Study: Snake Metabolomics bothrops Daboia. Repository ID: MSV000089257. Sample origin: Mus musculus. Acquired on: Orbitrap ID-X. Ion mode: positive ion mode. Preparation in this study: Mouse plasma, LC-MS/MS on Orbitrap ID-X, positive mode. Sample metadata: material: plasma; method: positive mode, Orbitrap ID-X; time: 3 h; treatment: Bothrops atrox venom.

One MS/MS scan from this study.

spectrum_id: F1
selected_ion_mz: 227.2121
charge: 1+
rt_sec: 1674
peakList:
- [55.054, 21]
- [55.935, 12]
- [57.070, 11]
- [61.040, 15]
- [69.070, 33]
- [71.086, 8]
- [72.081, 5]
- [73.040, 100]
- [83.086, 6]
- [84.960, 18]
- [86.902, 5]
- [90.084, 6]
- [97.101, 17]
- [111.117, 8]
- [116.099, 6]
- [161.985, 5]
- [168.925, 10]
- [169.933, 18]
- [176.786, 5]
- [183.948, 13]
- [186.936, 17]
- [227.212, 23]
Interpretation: Assigned ions: 73.040 C2H5N2O+, 69.070 C5H9+, 55.054 C4H7+. C13H27N2O+; most likely C13H26N2O as [M+H]+. No structure assigned.
